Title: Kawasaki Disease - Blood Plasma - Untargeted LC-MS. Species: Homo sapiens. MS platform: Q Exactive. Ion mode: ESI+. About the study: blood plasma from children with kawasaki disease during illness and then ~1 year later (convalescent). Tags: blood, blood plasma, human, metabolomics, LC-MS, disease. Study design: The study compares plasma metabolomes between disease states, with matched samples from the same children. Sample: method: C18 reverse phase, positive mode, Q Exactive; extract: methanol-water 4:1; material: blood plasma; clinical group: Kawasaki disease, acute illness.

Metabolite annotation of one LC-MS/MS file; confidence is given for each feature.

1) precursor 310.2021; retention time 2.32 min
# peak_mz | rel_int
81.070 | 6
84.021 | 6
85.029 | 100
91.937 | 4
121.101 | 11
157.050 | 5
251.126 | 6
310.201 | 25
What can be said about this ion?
Ion formula C17H28NO4+; adduct and structure open. Likely class: Fatty Acyls. (p = 0.94).
Peak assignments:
  m/z 81.070 C6H9+
  m/z 85.029 C4H5O2+
  m/z 121.101 C9H13+
  m/z 157.050 C7H9O4+
  m/z 310.201 precursor

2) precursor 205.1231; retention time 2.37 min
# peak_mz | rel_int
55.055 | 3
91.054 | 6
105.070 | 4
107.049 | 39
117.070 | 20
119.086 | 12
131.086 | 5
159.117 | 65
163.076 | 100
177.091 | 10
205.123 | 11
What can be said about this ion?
Best structure, with high confidence: 2-Hydroxyibuprofen, CC(C(=O)O)c1ccc(CC(C)(C)O)cc1 (C13H18O3, [M+H-H2O]+). Likely class: Phenylpropanoic acids. (p = 0.93).
Chance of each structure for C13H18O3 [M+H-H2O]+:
  2-Hydroxyibuprofen, CC(C(=O)O)c1ccc(CC(C)(C)O)cc1, p=93%
  1-Hydroxyibuprofen, CC(C(=O)O)c1ccc(C(O)C(C)C)cc1, p=3%
  something else, p=4%
Peak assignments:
  m/z 91.054 C7H7+ benzyl/tropylium
  m/z 107.049 C7H7O+ (C6H10O lost)
  m/z 117.070 C9H9+ (C4H8O2 lost)
  m/z 119.086 C9H11+ (C4H6O2 lost)
  m/z 131.086 C10H11+ (C3H6O2 lost)
  m/z 159.117 C12H15+ (CH2O2 lost)
  m/z 163.076 C10H11O2+ (C3H6 lost)
  m/z 177.091 C11H13O2+ (C2H4 lost)
  m/z 205.123 precursor

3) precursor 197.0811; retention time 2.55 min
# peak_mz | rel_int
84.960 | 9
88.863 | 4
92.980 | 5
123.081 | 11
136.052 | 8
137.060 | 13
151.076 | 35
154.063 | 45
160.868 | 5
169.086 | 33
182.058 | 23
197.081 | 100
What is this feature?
C10H13O4+; most likely C10H12O4 as [M+H]+. No structure assigned. (p = 0.96).
Chance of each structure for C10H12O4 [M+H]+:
  2,6-dimethoxy-3,5-dimethylcyclohexa-2,5-diene-1,4-dione, COC1=C(C)C(=O)C(C)=C(OC)C1=O, p=7%
  Aurantiogliocladin, COC1=C(OC)C(=O)C(C)=C(C)C1=O, p=5%
  4,5-dimethoxy-3,6-dimethylcyclohexa-3,5-diene-1,2-dione, COC1=C(C)C(=O)C(=O)C(C)=C1OC, p=4%
  something else, p=84%
Peak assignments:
  m/z 123.081 C8H11O+ (C2H2O3 lost)
  m/z 136.052 C8H8O2+•
  m/z 137.060 C8H9O2+ (C2H4O2 lost)
  m/z 151.076 C9H11O2+ (CH2O2 lost)
  m/z 154.063 C8H10O3+•
  m/z 169.086 C9H13O3+ (CO lost)
  m/z 182.058 C9H10O4+•
  m/z 197.081 precursor

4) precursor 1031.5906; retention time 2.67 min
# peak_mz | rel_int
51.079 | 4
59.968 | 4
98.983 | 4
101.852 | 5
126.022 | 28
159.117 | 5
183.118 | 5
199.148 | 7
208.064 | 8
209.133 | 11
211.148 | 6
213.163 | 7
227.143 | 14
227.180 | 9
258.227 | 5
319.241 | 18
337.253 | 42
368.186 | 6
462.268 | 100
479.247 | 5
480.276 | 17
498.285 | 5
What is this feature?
Ion formula C52H91N2O14S2+; adduct and structure open. Likely class: Steroids and steroid derivatives. (p = 1.00).
Chance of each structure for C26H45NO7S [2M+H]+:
  Taurocholic acid, CC(CCC(=O)NCCS(=O)(=O)O)C1CCC2C3C(O)CC4CC(O)CCC4(C)C3CC(O)C12C, p=30%
  something else, p=70%
Peak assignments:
  m/z 126.022 C2H8NO3S+
  m/z 159.117 C12H15+
  m/z 183.118 C14H15+
  m/z 199.148 C15H19+
  m/z 211.148 C16H19+
  m/z 213.163 C16H21+
  m/z 227.143 C16H19O+
  m/z 227.180 C17H23+
  m/z 368.186 C22H26NO4+
  m/z 462.268 C26H40NO4S+

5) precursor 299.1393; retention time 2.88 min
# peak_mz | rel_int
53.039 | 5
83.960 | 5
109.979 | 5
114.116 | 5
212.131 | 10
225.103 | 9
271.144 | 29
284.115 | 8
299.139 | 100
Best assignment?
Best ion formula, uncertain: C17H19N2O3+. (p = 0.88).
Chance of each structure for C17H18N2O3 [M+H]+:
  COc1cc(-c2cc(C)n(C)n2)cc2oc(=O)c(C)c(C)c12, p=10%
  CCc1cc(=O)n(C)c2c3c4c(cc12)C(C)=CC(O)N4CO3, p=5%
  CCCc1cc(=O)n(C)c2c(O)c3[nH]c(=O)cc(C)c3cc12, p=4%
  something else, p=81%
Peak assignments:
  m/z 53.039 C4H5+
  m/z 212.131 C14H16N2+•
  m/z 225.103 C14H13N2O+ (C3H6O2 lost)
  m/z 271.144 C16H19N2O2+ (CO lost)
  m/z 284.115 C16H16N2O3+•
  m/z 299.139 precursor
